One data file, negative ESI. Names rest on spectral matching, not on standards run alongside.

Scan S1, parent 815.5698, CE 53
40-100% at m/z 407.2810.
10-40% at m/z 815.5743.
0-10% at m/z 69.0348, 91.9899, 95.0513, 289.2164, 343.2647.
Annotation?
Level 2: cholic acid | C24H40O5 | [2M-H]- | CC(CCC(=O)O)C1CCC2C3C(O)CC4CC(O)CCC4(C)C3CC(O)C12C A positional isomer or stereoisomer could give the same spectrum. Belongs to Lipids and lipid-like molecules > Steroids and steroid derivatives. Elutes at 1.0 min.
Fragment ions: m/z 69.0348 C4H5O-; m/z 95.0513 C6H7O-; m/z 343.2647 C23H35O2-; m/z 407.2810 C24H39O5-; m/z 815.5743 precursor

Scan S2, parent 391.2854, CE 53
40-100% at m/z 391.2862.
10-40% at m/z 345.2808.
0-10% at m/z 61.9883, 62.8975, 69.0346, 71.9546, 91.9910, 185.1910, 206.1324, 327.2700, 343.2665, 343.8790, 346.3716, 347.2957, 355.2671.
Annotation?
Composition C24H39O4-; not identified further. Class: Steroids and steroid derivatives. (p = 1.00). Elutes at 1.3 min.
Fragment ions: m/z 69.0346 C4H5O-; m/z 185.1910 C12H25O-; m/z 327.2700 C23H35O- (loss of CH2O2 + H2O); m/z 345.2808 C23H37O2- (loss of CH2O2); m/z 347.2957 C23H39O2- (loss of CO2); m/z 391.2862 precursor

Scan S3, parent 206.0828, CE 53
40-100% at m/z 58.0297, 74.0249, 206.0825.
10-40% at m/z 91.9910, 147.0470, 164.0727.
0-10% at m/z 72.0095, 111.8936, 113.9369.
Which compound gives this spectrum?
Composition C11H12NO3-; not identified further. Class: Carboxylic acids and derivatives. (p = 0.98). Elutes at 1.4 min.
Fragment ions: m/z 58.0297 C2H4NO-; m/z 72.0095 C2H2NO2-; m/z 74.0249 C2H4NO2-; m/z 164.0727 C9H10NO2- (loss of C2H2O); m/z 206.0825 precursor

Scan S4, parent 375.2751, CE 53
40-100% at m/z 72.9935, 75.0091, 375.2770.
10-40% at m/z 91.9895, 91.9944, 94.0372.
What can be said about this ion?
Composition C20H39O6-; not identified further. (p = 0.95). Elutes at 1.4 min.
Ranked candidates for C20H40O6 [M-H]-: O=C(O)C(O)C(O)C(O)CCCCCCCCCCCCCCCCO (in silico) (5%); O=C(O)C(O)C(O)CCCCCCCCCCC(O)CCCCCCO (in silico) (4%); CCCCCCCCCCCCCCCC(O)C(O)C(O)C(O)C(=O)O (in silico) (3%); none of these (88%)
Fragment ions: m/z 72.9935 C2HO3-; m/z 75.0091 C2H3O3-; m/z 375.2770 precursor

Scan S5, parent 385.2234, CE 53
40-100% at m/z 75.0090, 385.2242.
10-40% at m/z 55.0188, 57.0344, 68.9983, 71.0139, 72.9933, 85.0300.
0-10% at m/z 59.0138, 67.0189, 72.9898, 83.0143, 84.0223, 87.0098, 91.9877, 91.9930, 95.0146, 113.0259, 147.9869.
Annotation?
Tentative composition C20H33O7-. (p = 0.67). Elutes at 1.6 min.
Fragment ions: m/z 55.0188 C3H3O-; m/z 57.0344 C3H5O-; m/z 59.0138 C2H3O2-; m/z 67.0189 C4H3O-; m/z 68.9983 C3HO2-; m/z 71.0139 C3H3O2-; m/z 72.9933 C2HO3-; m/z 75.0090 C2H3O3-; m/z 83.0143 C4H3O2-; m/z 85.0300 C4H5O2-; m/z 87.0098 C3H3O3-; m/z 95.0146 C5H3O2-; m/z 385.2242 precursor

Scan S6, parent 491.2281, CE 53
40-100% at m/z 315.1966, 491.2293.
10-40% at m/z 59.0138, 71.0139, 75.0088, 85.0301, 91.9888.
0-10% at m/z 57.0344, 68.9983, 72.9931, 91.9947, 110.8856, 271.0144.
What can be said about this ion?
C26H35O9-; most likely C26H36O9 as [M-H]-. No structure assigned. (p = 0.95). Elutes at 2.2 min.
Fragment ions: m/z 57.0344 C3H5O-; m/z 59.0138 C2H3O2-; m/z 68.9983 C3HO2-; m/z 71.0139 C3H3O2-; m/z 72.9931 C2HO3-; m/z 75.0088 C2H3O3-; m/z 85.0301 C4H5O2-; m/z 315.1966 C20H27O3-; m/z 491.2293 precursor

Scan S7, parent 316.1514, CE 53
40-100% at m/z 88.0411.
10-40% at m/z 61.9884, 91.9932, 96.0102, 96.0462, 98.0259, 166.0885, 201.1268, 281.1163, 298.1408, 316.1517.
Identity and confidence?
Composition C13H22N3O6-; not identified further. (p = 0.98). Elutes at 9.6 min.
Fragment ions: m/z 88.0411 C3H6NO2-; m/z 96.0462 C5H6NO-; m/z 166.0885 C9H12NO2-; m/z 201.1268 C12H15N3-•; m/z 298.1408 C13H20N3O5- (loss of H2O); m/z 316.1517 precursor

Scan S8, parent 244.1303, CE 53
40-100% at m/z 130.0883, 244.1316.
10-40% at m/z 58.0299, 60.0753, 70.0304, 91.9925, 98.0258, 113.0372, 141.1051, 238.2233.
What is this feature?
C10H18N3O4-; most likely C10H19N3O4 as [M-H]-. No structure assigned. Class: Carboxylic acids and derivatives. (p = 0.98). Elutes at 9.7 min.
Fragment ions: m/z 58.0299 C2H4NO-; m/z 70.0304 C3H4NO-; m/z 98.0258 C4H4NO2-; m/z 130.0883 C6H12NO2-; m/z 244.1316 precursor

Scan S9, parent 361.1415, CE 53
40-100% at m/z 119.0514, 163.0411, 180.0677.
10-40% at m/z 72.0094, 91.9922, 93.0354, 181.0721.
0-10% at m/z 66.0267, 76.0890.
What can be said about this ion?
Composition C18H21N2O6-; not identified further. Class: Carboxylic acids and derivatives. (p = 0.92). Elutes at 9.9 min.
Fragment ions: m/z 72.0094 C2H2NO2-; m/z 93.0354 C6H5O-; m/z 163.0411 C9H7O3-; m/z 180.0677 C9H10NO3-

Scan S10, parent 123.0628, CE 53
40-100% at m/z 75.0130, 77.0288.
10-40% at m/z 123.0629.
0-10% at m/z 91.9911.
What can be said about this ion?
Unknown. Elutes at 11.1 min.

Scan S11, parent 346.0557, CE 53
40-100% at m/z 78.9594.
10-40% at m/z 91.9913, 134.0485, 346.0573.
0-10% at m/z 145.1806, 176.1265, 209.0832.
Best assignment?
Composition C10H13N5O7P-; not identified further. Class: Purine nucleotides. (p = 1.00). Elutes at 12.5 min.
Fragment ions: m/z 78.9594 O3P-; m/z 346.0573 precursor

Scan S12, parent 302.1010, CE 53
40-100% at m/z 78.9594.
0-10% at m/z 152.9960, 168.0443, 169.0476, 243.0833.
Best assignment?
C9H21NO8P-; most likely C7H18NO6P as [M+CH3COO]-. No structure assigned. Class: Organic phosphoric acids and derivatives. This ion alone may not settle the call. (p = 0.93). Elutes at 13.4 min.
Fragment ions: m/z 78.9594 O3P-

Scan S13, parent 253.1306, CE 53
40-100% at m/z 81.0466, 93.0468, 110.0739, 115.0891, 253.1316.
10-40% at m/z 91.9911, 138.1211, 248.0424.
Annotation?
C11H17N4O3-; most likely C11H18N4O3 as [M-H]-. No structure assigned. Class: Carboxylic acids and derivatives. (p = 0.98). Elutes at 15.8 min.
Ranked candidates for C11H18N4O3 [M-H]-: valylhistidine, CC(C)C(N)C(=O)NC(Cc1cnc[nH]1)C(=O)O (48%); none of these (52%)
Fragment ions: m/z 81.0466 C4H5N2-; m/z 93.0468 C5H5N2-; m/z 253.1316 precursor

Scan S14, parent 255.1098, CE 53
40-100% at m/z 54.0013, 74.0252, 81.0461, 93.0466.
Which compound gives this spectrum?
C10H15N4O4-; most likely C10H16N4O4 as [M-H]-. No structure assigned. (p = 0.98). Elutes at 16.6 min.
Ranked candidates for C10H16N4O4 [M-H]-: Histidylthreonine, CC(O)C(NC(=O)C(N)Cc1c[nH]cn1)C(=O)O (17%); none of these (83%)
Fragment ions: m/z 74.0252 C2H4NO2-; m/z 81.0461 C4H5N2-; m/z 93.0466 C5H5N2-

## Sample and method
Source: Mus musculus
Acquired on: Thermo Q Exactive Orbitrap
Material: duodenum intestinal content
Treatment: vehicle (saline)
Time: 4 h after injection
This injection: chromatography: HILIC; Merck SeQuant ZIC-HILIC (150 x 2.1 mm, 5 µm); treatment group: Vehicle; sample source: Intestinal content
Title: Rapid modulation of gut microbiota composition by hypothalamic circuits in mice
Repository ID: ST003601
